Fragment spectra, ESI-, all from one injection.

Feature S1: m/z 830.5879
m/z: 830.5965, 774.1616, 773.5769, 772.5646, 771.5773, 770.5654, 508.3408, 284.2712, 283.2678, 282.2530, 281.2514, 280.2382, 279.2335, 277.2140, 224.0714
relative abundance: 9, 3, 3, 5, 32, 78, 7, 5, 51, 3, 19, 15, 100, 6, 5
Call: C45H85NO10P-; most likely C44H84NO8P as [M+HCOO]-. No structure assigned. Class: Glycerophospholipids. RT = 4.6 min CE 20.
Fragment ions: 224.0714 C14H10NO2-; 279.2335 C18H31O2-; 508.3408 C25H51NO7P-; 770.5654 C43H81NO8P- loss of C2H4O2; 771.5773 C43H82NO8P-•; 830.5965 precursor

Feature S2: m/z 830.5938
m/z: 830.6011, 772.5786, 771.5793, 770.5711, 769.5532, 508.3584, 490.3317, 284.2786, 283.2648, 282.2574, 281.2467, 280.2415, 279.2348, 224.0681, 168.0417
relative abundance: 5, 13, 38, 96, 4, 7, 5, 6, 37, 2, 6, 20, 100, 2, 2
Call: Level 3: PC 18:0_18:2 | C44H84NO8P | [M+HCOO]-. RT = 4.6 min CE 20.
Fragment ions: 283.2648 C18H35O2-; 490.3317 C25H49NO6P-; 770.5711 C43H81NO8P- loss of C2H4O2; 771.5793 C43H82NO8P-•

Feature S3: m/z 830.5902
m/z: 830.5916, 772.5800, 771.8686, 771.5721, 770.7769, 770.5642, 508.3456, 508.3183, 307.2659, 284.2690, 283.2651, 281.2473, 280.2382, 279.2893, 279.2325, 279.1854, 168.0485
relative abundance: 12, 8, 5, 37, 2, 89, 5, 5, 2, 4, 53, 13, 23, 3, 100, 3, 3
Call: [M+HCOO]- of PC 18:0_18:2, C44H84NO8P (rule-based lipid annotation). RT = 4.6 min CE 20.
Fragment ions: 279.2325 C18H31O2-; 281.2473 C18H33O2-; 283.2651 C18H35O2-; 830.5916 precursor

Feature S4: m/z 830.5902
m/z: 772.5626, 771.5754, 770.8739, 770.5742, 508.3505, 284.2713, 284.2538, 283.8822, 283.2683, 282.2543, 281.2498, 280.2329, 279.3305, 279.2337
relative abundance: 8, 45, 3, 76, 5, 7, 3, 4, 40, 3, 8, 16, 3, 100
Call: C45H85NO10P-; most likely C44H84NO8P as [M+HCOO]-. No structure assigned. Class: Glycerophospholipids. RT = 4.6 min CE 20.
Fragment ions: 279.2337 C18H31O2-; 771.5754 C43H82NO8P-•

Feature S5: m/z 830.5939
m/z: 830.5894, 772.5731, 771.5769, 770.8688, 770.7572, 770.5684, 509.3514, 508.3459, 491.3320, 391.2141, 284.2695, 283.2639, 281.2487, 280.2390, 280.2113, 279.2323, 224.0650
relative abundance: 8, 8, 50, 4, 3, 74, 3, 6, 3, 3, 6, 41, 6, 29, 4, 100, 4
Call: phosphatidylcholine; PC 18:0_18:2; C44H84NO8P; [M+HCOO]-. RT = 4.7 min CE 20.
Fragment ions: 279.2323 C18H31O2-; 280.2113 C13H30NO5-; 281.2487 C18H33O2-; 283.2639 C18H35O2-; 770.5684 C43H81NO8P- loss of C2H4O2; 771.5769 C43H82NO8P-•; 830.5894 precursor

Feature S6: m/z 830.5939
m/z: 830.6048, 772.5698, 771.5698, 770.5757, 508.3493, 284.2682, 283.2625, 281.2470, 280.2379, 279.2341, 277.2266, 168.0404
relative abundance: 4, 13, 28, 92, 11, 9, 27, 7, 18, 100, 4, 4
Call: PC 18:0_18:2, C44H84NO8P, [M+HCOO]-; phosphatidylcholine by its class-specific fragments. RT = 4.7 min CE 20.
Fragment ions: 279.2341 C18H31O2-; 281.2470 C18H33O2-; 283.2625 C18H35O2-

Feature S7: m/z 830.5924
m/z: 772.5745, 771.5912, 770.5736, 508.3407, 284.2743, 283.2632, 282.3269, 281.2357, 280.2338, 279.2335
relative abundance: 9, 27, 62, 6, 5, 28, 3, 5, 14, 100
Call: PC 18:0_18:2, C44H84NO8P, [M+HCOO]-; phosphatidylcholine by its class-specific fragments. Double-bond positions are not determined. RT = 4.7 min CE 20.
Fragment ions: 279.2335 C18H31O2-; 283.2632 C18H35O2-; 508.3407 C25H51NO7P-; 771.5912 C44H84O8P- loss of CHNO2

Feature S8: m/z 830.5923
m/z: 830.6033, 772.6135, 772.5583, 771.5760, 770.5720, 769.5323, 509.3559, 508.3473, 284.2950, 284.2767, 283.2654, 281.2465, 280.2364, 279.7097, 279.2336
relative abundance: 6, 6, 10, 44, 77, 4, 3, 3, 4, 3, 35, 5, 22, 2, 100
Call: phosphatidylcholine; PC 18:0_18:2; C44H84NO8P; [M+HCOO]-. RT = 4.7 min CE 20.
Fragment ions: 279.2336 C18H31O2-; 281.2465 C18H33O2-; 284.2950 C18H38NO-; 770.5720 C43H81NO8P- loss of C2H4O2; 771.5760 C43H82NO8P-•; 772.5583 C43H81O9P-•

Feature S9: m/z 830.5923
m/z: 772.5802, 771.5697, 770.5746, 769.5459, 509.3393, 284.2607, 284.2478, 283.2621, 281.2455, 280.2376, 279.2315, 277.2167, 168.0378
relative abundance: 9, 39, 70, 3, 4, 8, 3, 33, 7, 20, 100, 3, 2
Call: Lipid: PC 18:0_18:2 (C44H84NO8P, [M+HCOO]-). Chain lengths come from the fragments; sn-positions and double-bond positions are open. RT = 4.7 min CE 20.
Fragment ions: 279.2315 C18H31O2-

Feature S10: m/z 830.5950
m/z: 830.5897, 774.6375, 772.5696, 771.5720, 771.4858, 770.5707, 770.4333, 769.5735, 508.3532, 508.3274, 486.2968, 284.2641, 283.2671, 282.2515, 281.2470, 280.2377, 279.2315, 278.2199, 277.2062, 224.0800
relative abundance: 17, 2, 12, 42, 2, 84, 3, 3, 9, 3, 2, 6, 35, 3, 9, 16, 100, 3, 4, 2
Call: C45H85NO10P-; most likely C44H84NO8P as [M+HCOO]-. No structure assigned. Class: Glycerophospholipids. RT = 4.7 min CE 20.
Fragment ions: 279.2315 C18H31O2-; 281.2470 C18H33O2-; 770.5707 C43H81NO8P- loss of C2H4O2; 830.5897 precursor

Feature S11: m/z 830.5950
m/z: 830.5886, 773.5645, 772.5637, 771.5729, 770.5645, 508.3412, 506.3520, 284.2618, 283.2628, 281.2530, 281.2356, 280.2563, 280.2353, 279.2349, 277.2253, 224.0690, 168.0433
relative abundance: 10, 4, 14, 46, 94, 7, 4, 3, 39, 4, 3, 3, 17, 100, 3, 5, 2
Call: Lipid: PC 18:0_18:2 (C44H84NO8P, [M+HCOO]-). RT = 4.7 min CE 20.
Fragment ions: 224.0690 C7H15NO5P-; 283.2628 C18H35O2-; 508.3412 C25H51NO7P-; 771.5729 C43H82NO8P-•; 772.5637 C43H81O9P-•; 830.5886 precursor

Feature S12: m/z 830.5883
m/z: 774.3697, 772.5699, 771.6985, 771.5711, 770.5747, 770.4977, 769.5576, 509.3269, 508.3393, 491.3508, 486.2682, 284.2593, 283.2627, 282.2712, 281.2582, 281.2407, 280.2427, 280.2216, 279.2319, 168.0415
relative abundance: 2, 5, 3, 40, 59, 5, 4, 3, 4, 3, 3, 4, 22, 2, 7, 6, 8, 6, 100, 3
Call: C45H85NO10P-; most likely C44H84NO8P as [M+HCOO]-. No structure assigned. Class: Glycerophospholipids. RT = 4.7 min CE 20.
Fragment ions: 279.2319 C18H31O2-; 283.2627 C18H35O2-; 284.2593 C17H34NO2-; 508.3393 C25H51NO7P-

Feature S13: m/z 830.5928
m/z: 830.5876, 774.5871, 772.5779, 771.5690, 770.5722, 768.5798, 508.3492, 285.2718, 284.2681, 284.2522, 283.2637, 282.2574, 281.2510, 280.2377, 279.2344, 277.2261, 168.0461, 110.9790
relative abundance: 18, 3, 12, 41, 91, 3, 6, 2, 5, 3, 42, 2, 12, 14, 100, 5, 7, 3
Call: PC 18:0_18:2, C44H84NO8P, [M+HCOO]-; phosphatidylcholine by its class-specific fragments. RT = 4.7 min CE 20.
Fragment ions: 168.0461 C11H6NO-; 283.2637 C18H35O2-; 770.5722 C43H81NO8P- loss of C2H4O2; 830.5876 precursor

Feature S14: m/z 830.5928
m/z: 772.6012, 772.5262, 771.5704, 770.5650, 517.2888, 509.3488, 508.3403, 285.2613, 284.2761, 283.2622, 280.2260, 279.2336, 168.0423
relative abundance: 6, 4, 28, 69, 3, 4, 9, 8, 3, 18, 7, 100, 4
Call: [M+HCOO]- of PC 18:0_18:2, C44H84NO8P (rule-based lipid annotation). Double-bond positions are not determined. RT = 4.7 min CE 20.
Fragment ions: 168.0423 C4H11NO4P-; 279.2336 C18H31O2-; 283.2622 C18H35O2-; 508.3403 C25H51NO7P-; 509.3488 C29H49O7-; 770.5650 C43H81NO8P- loss of C2H4O2

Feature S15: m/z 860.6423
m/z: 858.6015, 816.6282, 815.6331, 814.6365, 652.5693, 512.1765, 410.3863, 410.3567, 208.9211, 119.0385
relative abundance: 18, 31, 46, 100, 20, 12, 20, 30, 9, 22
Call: The ion is C47H90NO12-. Class: Sphingolipids. RT = 4.8 min CE 20.
Fragment ions: 410.3567 C29H46O-•; 814.6365 C46H88NO10- loss of CH2O2

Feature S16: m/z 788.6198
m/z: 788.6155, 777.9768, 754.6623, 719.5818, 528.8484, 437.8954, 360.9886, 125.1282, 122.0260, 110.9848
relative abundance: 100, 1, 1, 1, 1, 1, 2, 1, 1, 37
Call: The ion is C44H87NO8P-. Class: Glycerophospholipids. RT = 5.0 min CE 20.
Fragment ions: 110.9848 CH4O4P-; 788.6155 precursor

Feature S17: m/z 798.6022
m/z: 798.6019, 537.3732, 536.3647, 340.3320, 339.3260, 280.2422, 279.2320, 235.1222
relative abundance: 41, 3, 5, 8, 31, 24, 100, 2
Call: Level 3: PE 18:2_22:0 | C45H86NO8P | [M-H]-. RT = 5.5 min CE 20.
Fragment ions: 279.2320 C18H31O2-; 339.3260 C22H43O2-; 798.6019 precursor

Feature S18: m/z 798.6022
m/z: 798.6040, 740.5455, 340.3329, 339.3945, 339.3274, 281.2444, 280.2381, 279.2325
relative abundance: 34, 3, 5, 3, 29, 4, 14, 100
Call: C45H85NO8P-; most likely C45H86NO8P as [M-H]-. No structure assigned. Class: Glycerophospholipids. RT = 5.5 min CE 20.
Fragment ions: 279.2325 C18H31O2-; 339.3274 C22H43O2-; 798.6040 precursor

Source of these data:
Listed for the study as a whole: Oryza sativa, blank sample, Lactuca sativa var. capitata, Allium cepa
Instrument: Waters Xevo G2 Q-Tof
Sample metadata: tissue: leaf, stem; cultivar: sugar moon; organism: Citrullus lanatus subsp. Vulgaris; growth med: soil (promix and vermiculite)
Data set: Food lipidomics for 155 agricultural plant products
